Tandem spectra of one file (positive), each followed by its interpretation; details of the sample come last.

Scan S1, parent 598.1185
mass = 448.0665; ab = 100; label = C23H14NO9+
mass = 162.0550; ab = 77; label = C9H8NO2+
mass = 294.0972; ab = 63; label = C14H16NO6+
mass = 598.1187; ab = 25; label = precursor
mass = 206.0447; ab = 21; label = C10H8NO4+
mass = 580.1097; ab = 19; label = C28H22NO13+ (H2O lost)
mass = 466.0740; ab = 18; label = C20H18O13+•
mass = 338.0869; ab = 16; label = C15H16NO8+
mass = 406.0573; ab = 14; label = C21H12NO8+
mass = 261.0409; ab = 12; label = C13H9O6+
mass = 420.0718; ab = 11; label = C22H14NO8+
mass = 436.0933; ab = 5
mass = 287.0203; ab = 4
mass = 531.2561; ab = 3
mass = 251.3115; ab = 3
What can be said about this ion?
The ion is best explained as C28H24NO14+. Eluted at 3.9 min.

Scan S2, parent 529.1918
mass = 383.1338; ab = 100; label = C18H23O9+
mass = 365.1233; ab = 30; label = C18H21O8+
mass = 263.0914; ab = 22; label = C14H15O5+
mass = 347.1127; ab = 16; label = C18H19O7+
mass = 529.1921; ab = 14; label = precursor
mass = 317.1022; ab = 9; label = C17H17O6+
mass = 287.0913; ab = 6; label = C16H15O5+
mass = 329.1015; ab = 5
mass = 233.0810; ab = 4; label = C13H13O4+
mass = 245.0804; ab = 3
Annotation?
The ion is C24H33O13+. Class: Organooxygen compounds. Eluted at 4.1 min.

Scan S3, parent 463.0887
mass = 463.0873; ab = 100; label = precursor
mass = 343.0449; ab = 79; label = C17H11O8+
mass = 445.0767; ab = 49; label = C21H17O11+ (H2O lost)
mass = 315.0496; ab = 33; label = C16H11O7+
mass = 397.0553; ab = 29; label = C20H13O9+ (CH6O3 lost)
mass = 427.0655; ab = 24; label = C21H15O10+ (2 H2O lost)
mass = 367.0460; ab = 20; label = C19H11O8+ (C2H8O4 lost)
mass = 399.0712; ab = 15; label = C20H15O9+ (CH2O2 + H2O lost)
mass = 417.0838; ab = 12; label = C20H17O10+ (CH2O2 lost)
mass = 339.0510; ab = 11; label = C18H11O7+
mass = 381.0599; ab = 9; label = C20H13O8+ (CH6O4 lost)
mass = 313.0349; ab = 7; label = C16H9O7+
mass = 369.0601; ab = 6; label = C19H13O8+ (C2H6O4 lost)
mass = 409.0556; ab = 6; label = C21H13O9+ (3 H2O lost)
mass = 301.0705; ab = 6; label = C16H13O6+
mass = 314.0427; ab = 5
mass = 285.0397; ab = 5; label = C15H9O6+
mass = 353.0655; ab = 5; label = C19H13O7+
What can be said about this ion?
The ion is C21H19O12+. Eluted at 4.0 min.

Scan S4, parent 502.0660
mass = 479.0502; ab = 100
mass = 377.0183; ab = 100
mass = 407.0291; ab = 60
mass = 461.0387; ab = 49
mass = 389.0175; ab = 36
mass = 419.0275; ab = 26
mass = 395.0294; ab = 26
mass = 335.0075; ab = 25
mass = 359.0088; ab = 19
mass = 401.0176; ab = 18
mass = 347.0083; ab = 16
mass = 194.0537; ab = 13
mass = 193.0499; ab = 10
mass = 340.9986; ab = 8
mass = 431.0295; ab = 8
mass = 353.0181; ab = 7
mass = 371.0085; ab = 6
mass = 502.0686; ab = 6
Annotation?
Unassigned. Eluted at 4.3 min.

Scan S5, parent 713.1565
mass = 303.0500; ab = 100; label = C15H11O7+
mass = 127.0392; ab = 58; label = C6H7O3+
mass = 145.0497; ab = 47; label = C6H9O4+
mass = 85.0290; ab = 29; label = C4H5O2+
mass = 97.0287; ab = 18; label = C5H5O2+
mass = 231.0504; ab = 17; label = C9H11O7+
mass = 333.6562; ab = 13
mass = 69.0343; ab = 11; label = C4H5O+
mass = 99.0447; ab = 9; label = C5H7O2+
mass = 465.1040; ab = 8; label = C21H21O12+
mass = 627.4424; ab = 5
mass = 333.7108; ab = 5
mass = 270.9544; ab = 5
mass = 525.2977; ab = 5
mass = 105.0188; ab = 5; label = C3H5O4+
mass = 192.9594; ab = 5
mass = 686.0690; ab = 5
mass = 111.9591; ab = 4
What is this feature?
C30H33O20+; most likely C30H32O20 as [M+H]+. No structure assigned. Eluted at 4.2 min.

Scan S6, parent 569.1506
mass = 261.0396; ab = 100; label = C13H9O6+
mass = 423.0932; ab = 38; label = C19H19O11+
mass = 85.0291; ab = 30; label = C4H5O2+
mass = 71.0499; ab = 17; label = C4H7O+
mass = 129.0550; ab = 13; label = C6H9O3+
Best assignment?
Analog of kaempferol-3-O-rutinoside (CC1OC(OCC2OC(Oc3c(-c4ccc(O)cc4)oc4cc(O)cc(O)c4c3=O)C(O)C(O)C2O)C(O)C(O)C1O); mass difference -26.0157, -C2H2. That gives C25H28O15 ([M+H]+). Suggests C2H2 fewer. Eluted at 4.2 min.

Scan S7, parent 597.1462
mass = 435.0925; ab = 100; label = C20H19O11+
mass = 417.0819; ab = 24; label = C20H17O10+
mass = 399.0715; ab = 19; label = C20H15O9+
mass = 597.1441; ab = 16; label = precursor
mass = 345.0608; ab = 9; label = C17H13O8+
mass = 303.0498; ab = 7; label = C15H11O7+
mass = 369.0591; ab = 3
Best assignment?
The ion is C26H29O16+. Class: Flavonoids. Eluted at 4.3 min.

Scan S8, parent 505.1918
mass = 197.0810; ab = 100; label = C10H13O4+
mass = 85.0290; ab = 54; label = C4H5O2+
mass = 239.0917; ab = 36; label = C12H15O5+
mass = 263.0916; ab = 34; label = C14H15O5+
mass = 129.0549; ab = 31; label = C6H9O3+
mass = 71.0499; ab = 30; label = C4H7O+
mass = 221.0811; ab = 29; label = C12H13O4+
mass = 341.1232; ab = 22; label = C16H21O8+
mass = 323.1129; ab = 15; label = C16H19O7+
mass = 305.1022; ab = 14
mass = 359.1341; ab = 12; label = C16H23O9+
mass = 275.0914; ab = 11; label = C15H15O5+
mass = 287.0917; ab = 10
mass = 179.0708; ab = 10; label = C10H11O3+
mass = 209.0807; ab = 8; label = C11H13O4+
mass = 147.0654; ab = 7; label = C6H11O4+
mass = 293.1021; ab = 6; label = C15H17O6+
mass = 289.1071; ab = 5
Which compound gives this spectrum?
C22H33O13+; most likely C22H32O13 as [M+H]+. No structure assigned. Class: Organooxygen compounds. Eluted at 4.4 min.

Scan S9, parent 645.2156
mass = 645.2156; ab = 100; label = precursor
mass = 483.1631; ab = 89; label = C24H28NaO9+
mass = 415.1009; ab = 19
mass = 321.1102; ab = 9; label = C18H18NaO4+
mass = 253.0487; ab = 5; label = C15H9O4+
mass = 185.0420; ab = 4; label = C6H10NaO5+
What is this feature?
C30H38NaO14+; most likely C30H38O14 as [M+Na]+. No structure assigned. Class: Organooxygen compounds. Eluted at 4.4 min.

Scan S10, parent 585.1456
mass = 261.0396; ab = 100; label = C13H9O6+
mass = 423.0925; ab = 25; label = C19H19O11+
mass = 85.0291; ab = 10; label = C4H5O2+
mass = 145.0496; ab = 6; label = C6H9O4+
mass = 127.0392; ab = 4; label = C6H7O3+
Annotation?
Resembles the [M+H]+ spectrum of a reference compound (O=c1c(OC2OC(CO)C(O)C(O)C2O)c(-c2ccc(O)cc2)oc2cc(OC3OC(CO)C(O)C(O)C3O)cc(O)c12, m/z 611.1607); the precursor differs by -C2H2. Formula C25H28O16, [M+H]+. Probably C2H2 fewer; the site is not known. Eluted at 4.0 min.

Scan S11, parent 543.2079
mass = 397.1497; ab = 100; label = C19H25O9+
mass = 379.1390; ab = 35; label = C19H23O8+
mass = 277.1073; ab = 25; label = C15H17O5+
mass = 361.1283; ab = 17; label = C19H21O7+
mass = 543.2071; ab = 12; label = precursor
mass = 331.1180; ab = 11; label = C18H19O6+
mass = 301.1070; ab = 7; label = C17H17O5+
mass = 343.1188; ab = 6
mass = 247.0965; ab = 6; label = C14H15O4+
mass = 259.0963; ab = 3
Annotation?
The ion is C25H35O13+. Eluted at 4.4 min.

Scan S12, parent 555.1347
mass = 261.0395; ab = 100; label = C13H9O6+
mass = 423.0924; ab = 53; label = C19H19O11+
mass = 73.0291; ab = 10; label = C3H5O2+
mass = 115.0394; ab = 3; label = C5H7O3+
mass = 85.0290; ab = 3; label = C4H5O2+
Identity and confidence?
Level 3: related to the [M+H]+ ion of a known compound, COc1cc(O)c2c(=O)c(OC3OC(CO)C(O)C(O)C3OC3OCC(O)C(O)C3O)c(-c3ccc(O)c(O)c3)oc2c1, with -C3H4O (-56.0262 Da). Ion C24H27O15+, neutral C24H26O15. Treat the relationship as a lead only. Eluted at 4.1 min.

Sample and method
Sample origin: Hypericum perforatum
Acquired on: Orbitrap Fusion
Study design: Survey of n-butanol extracts of many plant species and tissues (leaf, stem, flower) collected from a botanical garden, analysed by LC-MS/MS for plant peptides and metabolites. Each species and tissue is mostly a single extract, so the design does not support matched comparisons.
Material: flower
Setting: botanical garden, adult live plants
Project: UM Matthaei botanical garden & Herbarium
